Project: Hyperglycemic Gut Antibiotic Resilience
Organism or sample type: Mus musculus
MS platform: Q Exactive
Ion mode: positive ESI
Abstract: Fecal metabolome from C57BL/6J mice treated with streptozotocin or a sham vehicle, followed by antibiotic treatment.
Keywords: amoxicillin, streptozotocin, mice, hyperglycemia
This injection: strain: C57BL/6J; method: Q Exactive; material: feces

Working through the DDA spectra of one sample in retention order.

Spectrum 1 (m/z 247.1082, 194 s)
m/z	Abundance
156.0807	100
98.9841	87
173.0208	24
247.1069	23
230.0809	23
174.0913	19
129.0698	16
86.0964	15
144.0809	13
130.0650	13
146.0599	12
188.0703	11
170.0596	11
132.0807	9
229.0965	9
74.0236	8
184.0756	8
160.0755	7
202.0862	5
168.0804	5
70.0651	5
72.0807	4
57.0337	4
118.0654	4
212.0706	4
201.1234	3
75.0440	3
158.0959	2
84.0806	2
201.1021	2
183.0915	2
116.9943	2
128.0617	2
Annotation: Ion C13H15N2O3+, likely [M+H]+ of C13H14N2O3; structure open.
Structure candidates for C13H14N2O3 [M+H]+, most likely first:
O=C(O)C1Cc2c([nH]c3ccccc23)C(CO)N1: 0.30
N-Acetyltryptophan, CC(=O)NC(Cc1c[nH]c2ccccc12)C(=O)O: 0.04
something else: 0.66
Peaks:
m/z 247.1069 C13H15N2O3+ precursor
m/z 230.0809 C13H12NO3+ (loss of NH3)
m/z 229.0965 C13H13N2O2+ (loss of H2O)
m/z 202.0862 C12H12NO2+ (loss of CH3NO)
m/z 188.0703 C11H10NO2+ (loss of C2H5NO)
m/z 184.0756 C12H10NO+ (loss of CH5NO2)
m/z 174.0913 C11H12NO+ (loss of C2H3NO2)
m/z 170.0596 C11H8NO+ (loss of C2H7NO2)
m/z 168.0804 C12H10N+ (loss of CH5NO3)
m/z 160.0755 C10H10NO+ (loss of C3H5NO2)
m/z 156.0807 C11H10N+ (loss of C2H5NO3)
m/z 146.0599 C9H8NO+
m/z 144.0809 C10H10N+
m/z 132.0807 C9H10N+
m/z 130.0650 C9H8N+
m/z 129.0698 C10H9+
m/z 74.0236 C2H4NO2+
m/z 72.0807 C4H10N+
m/z 70.0651 C4H8N+

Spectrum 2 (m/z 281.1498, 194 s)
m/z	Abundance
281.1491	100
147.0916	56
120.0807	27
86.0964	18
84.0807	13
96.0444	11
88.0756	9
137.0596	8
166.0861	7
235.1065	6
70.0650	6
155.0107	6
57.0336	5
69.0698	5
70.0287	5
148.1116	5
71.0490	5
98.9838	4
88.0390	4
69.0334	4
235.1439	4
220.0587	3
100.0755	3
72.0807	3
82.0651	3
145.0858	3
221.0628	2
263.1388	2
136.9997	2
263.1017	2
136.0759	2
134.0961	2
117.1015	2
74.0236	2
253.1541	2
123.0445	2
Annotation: Tentative composition C14H21N2O4+.
Structure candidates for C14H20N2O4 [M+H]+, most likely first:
Cc1cc2ncn(CC(O)C(O)C(O)CO)c2cc1C (in silico): 0.13
something else: 0.87
Peaks:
m/z 281.1491 C14H21N2O4+ precursor
m/z 263.1388 C14H19N2O3+ (loss of H2O)
m/z 235.1439 C13H19N2O2+ (loss of CH2O2)
m/z 166.0861 C9H12NO2+
m/z 148.1116 C10H14N+
m/z 147.0916 C9H11N2+
m/z 145.0858 C7H13O3+
m/z 137.0596 C8H9O2+
m/z 120.0807 C8H10N+
m/z 100.0755 C5H10NO+
m/z 96.0444 C5H6NO+
m/z 88.0756 C4H10NO+
m/z 88.0390 C3H6NO2+
m/z 86.0964 C5H12N+
m/z 84.0807 C5H10N+
m/z 82.0651 C5H8N+
m/z 72.0807 C4H10N+
m/z 71.0490 C4H7O+
m/z 70.0650 C4H8N+
m/z 70.0287 C3H4NO+
m/z 69.0698 C5H9+
m/z 69.0334 C4H5O+
m/z 57.0336 C3H5O+

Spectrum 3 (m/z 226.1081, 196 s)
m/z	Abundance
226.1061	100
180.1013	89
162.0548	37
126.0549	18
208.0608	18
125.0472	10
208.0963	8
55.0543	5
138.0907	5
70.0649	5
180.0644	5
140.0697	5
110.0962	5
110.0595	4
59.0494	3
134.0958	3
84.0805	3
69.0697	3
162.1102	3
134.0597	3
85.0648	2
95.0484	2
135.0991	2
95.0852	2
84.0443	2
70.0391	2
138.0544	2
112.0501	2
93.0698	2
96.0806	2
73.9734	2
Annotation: Ion C11H16NO4+, likely [M+H]+ of C11H15NO4; structure open.
Peaks:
m/z 226.1061 C11H16NO4+ precursor
m/z 208.0963 C11H14NO3+ (loss of H2O)
m/z 180.1013 C10H14NO2+ (loss of CH2O2)
m/z 162.0548 C9H8NO2+ (loss of C2H8O2)
m/z 140.0697 C7H10NO2+ (loss of C4H6O2)
m/z 138.0907 C8H12NO+ (loss of C3H4O3)
m/z 126.0549 C6H8NO2+
m/z 125.0472 C6H7NO2+•
m/z 110.0962 C7H12N+
m/z 110.0595 C6H8NO+
m/z 70.0649 C4H8N+
m/z 55.0543 C4H7+
